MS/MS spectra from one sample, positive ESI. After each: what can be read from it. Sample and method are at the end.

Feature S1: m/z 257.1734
- 207.1368 (100) = C13H19O2+ (loss of CH6O2)
- 179.1420 (57) = C12H19O+ (loss of C2H6O3)
- 141.0901 (37) = C8H13O2+
- 161.1315 (37) = C12H17+ (loss of C2H8O4)
- 85.0642 (28) = C5H9O+
- 225.1469 (22) = C13H21O3+ (loss of CH4O)
- 95.0850 (19) = C7H11+
- 123.0798 (17) = C8H11O+
- 81.0694 (15) = C6H9+
- 189.1263 (14) = C13H17O+ (loss of CH8O3)
- 119.0848 (14) = C9H11+
- 239.1627 (14) = C14H23O3+ (loss of H2O)
- 79.0538 (13) = C6H7+
- 75.0256 (13)
- 197.0955 (11)
- 91.0536 (10) = C7H7+
- 69.0695 (10) = C5H9+
- 147.1158 (10) = C11H15+
Result: Composition C14H25O4+; not identified further. (p = 1.00). tR 8.3 min.

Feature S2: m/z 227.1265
- 153.1265 (100) = C10H17O+ (loss of C2H2O3)
- 111.0434 (65) = C6H7O2+
- 181.1212 (61) = C11H17O2+ (loss of CH2O2)
- 163.1107 (44) = C11H15O+ (loss of CH2O2 + H2O)
- 227.1254 (43) = C12H19O4+ precursor
- 135.1160 (33) = C10H15+ (loss of C2H4O4)
- 191.1056 (28) = C12H15O2+ (loss of 2 H2O)
- 83.0486 (22) = C5H7O+
- 111.0798 (18) = C7H11O+
- 107.0849 (15) = C8H11+
- 93.0694 (14) = C7H9+
- 67.0540 (14) = C5H7+
- 209.1157 (14) = C12H17O3+ (loss of H2O)
- 109.1006 (13) = C8H13+
- 145.1004 (13) = C11H13+ (loss of CH6O4)
- 121.1004 (13) = C9H13+
- 95.0850 (11) = C7H11+
- 81.0695 (11) = C6H9+
Result: Composition C12H19O4+; not identified further. (p = 1.00). tR 8.3 min.

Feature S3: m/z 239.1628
- 239.1626 (100) = C14H23O3+ precursor
- 165.0900 (57) = C10H13O2+ (loss of C4H10O)
- 57.0335 (14) = C3H5O+
- 109.1006 (12) = C8H13+
- 207.1367 (12) = C13H19O2+ (loss of CH4O)
- 197.1524 (11) = C12H21O2+ (loss of C2H2O)
- 95.0850 (11) = C7H11+
- 81.0694 (10) = C6H9+
- 161.1315 (10) = C12H17+ (loss of C2H6O3)
- 179.1420 (10) = C12H19O+ (loss of C2H4O2)
- 221.1523 (9) = C14H21O2+ (loss of H2O)
- 119.0848 (9) = C9H11+
- 211.1682 (9) = C13H23O2+ (loss of CO)
- 165.1264 (7) = C11H17O+ (loss of C3H6O2)
- 125.0590 (7) = C7H9O2+
- 147.1160 (7) = C11H15+ (loss of C3H8O3)
- 137.0953 (7) = C9H13O+
- 85.0642 (7) = C5H9O+
Result: Composition C14H23O3+; not identified further. (p = 1.00). tR 8.3 min.

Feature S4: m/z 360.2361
- 279.1575 (100) = C16H23O4+ (loss of C2H11NO2)
- 233.1522 (29) = C15H21O2+
- 215.1418 (26) = C15H19O+
- 261.1471 (21) = C16H21O3+ (loss of C2H13NO3)
- 243.1365 (18) = C16H19O2+
- 88.0751 (15)
- 293.1728 (14) = C17H25O4+ (loss of CH9NO2)
- 311.1838 (10) = C17H27O5+ (loss of CH7NO)
- 115.0384 (8) = C5H7O3+
- 81.0694 (8) = C6H9+
- 90.0545 (8)
- 95.0849 (7) = C7H11+
- 307.2246 (7)
- 69.0695 (7) = C5H9+
- 153.0900 (7) = C9H13O2+
- 247.1676 (7) = C16H23O2+
- 237.1464 (7)
- 109.1004 (7) = C8H13+
Result: Ion C18H34NO6+, likely [M+NH4]+ of C18H30O6; structure open. (p = 0.98). tR 8.3 min.

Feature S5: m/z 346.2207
- 279.1578 (100) = C16H23O4+ (loss of CH9NO2)
- 265.1421 (57) = C15H21O4+ (loss of C2H11NO2)
- 155.0695 (49) = C8H11O3+
- 127.0747 (46) = C7H11O2+
- 247.1314 (43) = C15H19O3+ (loss of C2H13NO3)
- 212.1638 (41) = C12H22NO2+
- 219.1367 (39) = C14H19O2+
- 262.1454 (34)
- 237.1468 (32) = C14H21O3+
- 91.0537 (30) = C7H7+
- 297.1680 (28) = C16H25O5+ (loss of CH7NO)
- 95.0485 (26) = C6H7O+
- 202.1254 (23)
- 121.1006 (21) = C9H13+
- 129.0900 (20) = C7H13O2+
- 205.1213 (19)
- 311.1899 (19)
- 115.0747 (18) = C6H11O2+
Result: Composition C17H32NO6+; not identified further. (p = 1.00). tR 8.3 min.

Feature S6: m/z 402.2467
- 303.1575 (100) = C18H23O4+ (loss of C2H13NO3)
- 261.1472 (29)
- 335.1834 (27) = C19H27O5+ (loss of CH9NO2)
- 275.1626 (11) = C17H23O3+
- 321.1681 (7) = C18H25O5+ (loss of C2H11NO2)
- 163.1106 (5) = C11H15O+
Result: Ion C20H36NO7+, likely [M+NH4]+ of C20H32O7; structure open. (p = 0.99). tR 8.3 min.

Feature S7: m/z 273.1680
- 227.1264 (100) = C12H19O4+ (loss of C2H6O)
- 181.1213 (75) = C11H17O2+ (loss of C3H8O3)
- 191.1056 (74) = C12H15O2+ (loss of C2H10O3)
- 111.0434 (50) = C6H7O2+
- 163.1108 (49) = C11H15O+
- 209.1160 (40) = C12H17O3+ (loss of C2H8O2)
- 153.1266 (37) = C10H17O+
- 109.1006 (14) = C8H13+
- 135.1160 (13) = C10H15+
- 241.1420 (13) = C13H21O4+ (loss of CH4O)
- 111.0798 (11) = C7H11O+
- 173.0953 (10) = C12H13O+
- 67.0540 (10) = C5H7+
- 145.1006 (9) = C11H13+
- 121.1006 (8) = C9H13+
- 115.0381 (7) = C5H7O3+
- 83.0487 (7) = C5H7O+
- 149.0952 (5) = C10H13O+
Result: Ion C14H25O5+, likely [M+H]+ of C14H24O5; structure open. (p = 1.00). tR 8.3 min.

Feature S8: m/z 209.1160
- 111.0434 (100) = C6H7O2+ (loss of C6H10O)
- 153.1265 (74) = C10H17O+ (loss of C2O2)
- 83.0486 (68) = C5H7O+
- 135.1160 (43) = C10H15+ (loss of C2H2O3)
- 163.1107 (42) = C11H15O+ (loss of CH2O2)
- 111.0797 (36) = C7H11O+ (loss of C5H6O2)
- 209.1160 (33) = C12H17O3+ precursor
- 181.1212 (30) = C11H17O2+ (loss of CO)
- 93.0694 (29) = C7H9+
- 191.1056 (29) = C12H15O2+ (loss of H2O)
- 107.0849 (25) = C8H11+
- 145.1004 (22) = C11H13+ (loss of CH2O2 + H2O)
- 97.0642 (21) = C6H9O+
- 81.0694 (20) = C6H9+
- 67.0540 (20) = C5H7+
- 55.0179 (19) = C3H3O+
- 121.1004 (17) = C9H13+ (loss of C3H4O3)
- 79.0538 (16) = C6H7+
Result: Composition C12H17O3+; not identified further. (p = 1.00). tR 8.4 min.

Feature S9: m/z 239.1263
- 165.0901 (100) = C10H13O2+ (loss of C3H6O2)
- 239.1260 (18) = C13H19O4+ precursor
- 207.1367 (11)
- 57.0335 (10) = C3H5O+
- 161.1316 (9) = C12H17+ (loss of CH2O4)
- 207.1006 (9) = C12H15O3+ (loss of CH4O)
- 179.1419 (9)
- 81.0694 (8) = C6H9+
- 109.1006 (7) = C8H13+
- 119.0849 (6) = C9H11+
- 197.1524 (6)
- 179.1059 (6) = C11H15O2+ (loss of C2H4O2)
- 137.0953 (6) = C9H13O+
- 95.0850 (6) = C7H11+
- 109.0642 (5) = C7H9O+
- 221.1523 (5)
- 121.1004 (5) = C9H13+
- 147.1160 (5) = C11H15+ (loss of C2H4O4)
Result: Ion C13H19O4+, likely [M+H]+ of C13H18O4; structure open. (p = 0.83). tR 8.3 min.

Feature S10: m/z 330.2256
- 263.1628 (100) = C16H23O3+ (loss of CH9NO2)
- 281.1730 (60) = C16H25O4+ (loss of CH7NO)
- 235.1679 (38) = C15H23O2+ (loss of C2H9NO3)
- 245.1524 (23) = C16H21O2+ (loss of CH11NO3)
- 99.0435 (21) = C5H7O2+
- 201.1280 (17)
- 216.1372 (15) = C14H18NO+
- 137.0955 (15) = C9H13O+
- 217.1572 (12) = C15H21O+
- 244.1318 (12)
- 186.1030 (11)
- 277.1783 (11) = C17H25O3+ (loss of 2 H2O + NH3)
- 121.0642 (10) = C8H9O+
- 295.1889 (10) = C17H27O4+ (loss of H2O + NH3)
- 137.0590 (9) = C8H9O2+
- 249.1832 (9) = C16H25O2+ (loss of CH7NO3)
- 111.0434 (9) = C6H7O2+
- 161.0950 (8) = C11H13O+
Result: Ion C17H32NO5+, likely [M+NH4]+ of C17H28O5; structure open. (p = 0.98). tR 8.3 min.

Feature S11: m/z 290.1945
- 227.1264 (100) = C12H19O4+ (loss of C2H9NO)
- 241.1420 (51)
- 191.1055 (50) = C12H15O2+ (loss of C2H13NO3)
- 209.1160 (48) = C12H17O3+ (loss of C2H11NO2)
- 181.1212 (41) = C11H17O2+
- 163.1107 (27) = C11H15O+
- 111.0434 (23) = C6H7O2+
- 153.1265 (16) = C10H17O+
- 109.1006 (9) = C8H13+
- 135.1162 (5) = C10H15+
- 173.0951 (4) = C12H13O+
Result: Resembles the [M+NH4]+ spectrum of 4-Oxododecanedioic acid (O=C(O)CCCCCCCC(=O)CCC(=O)O, m/z 262.1649); the precursor differs by +C2H4. 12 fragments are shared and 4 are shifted. Ion C14H28NO5+, neutral C14H24O5. The scaffold is a hypothesis. tR 8.3 min.

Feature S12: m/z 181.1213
- 181.1212 (100) = C11H17O2+ precursor
- 111.0798 (87) = C7H11O+ (loss of C4H6O)
- 83.0486 (59) = C5H7O+ (loss of C6H10O)
- 121.1005 (55) = C9H13+ (loss of C2H4O2)
- 93.0694 (50) = C7H9+ (loss of C4H8O2)
- 163.1107 (49) = C11H15O+ (loss of H2O)
- 135.1161 (39) = C10H15+ (loss of CH2O2)
- 107.0849 (29) = C8H11+ (loss of C3H6O2)
- 67.0540 (28) = C5H7+
- 55.0179 (28) = C3H3O+
- 81.0694 (28) = C6H9+
- 79.0538 (27) = C6H7+
- 153.1265 (25) = C10H17O+ (loss of CO)
- 145.1004 (22) = C11H13+ (loss of 2 H2O)
- 121.0641 (18) = C8H9O+ (loss of C3H8O)
- 119.0849 (16) = C9H11+ (loss of C2H6O2)
- 97.0642 (16) = C6H9O+ (loss of C5H8O)
- 111.9677 (15)
Result: Composition C11H17O2+; not identified further. (p = 1.00). tR 8.3 min.

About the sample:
Source given for the study: environmental samples
This injection: method: laboratory 30; material: algae extract 15% in marine DOM; extract: PPL solid-phase extraction
Project: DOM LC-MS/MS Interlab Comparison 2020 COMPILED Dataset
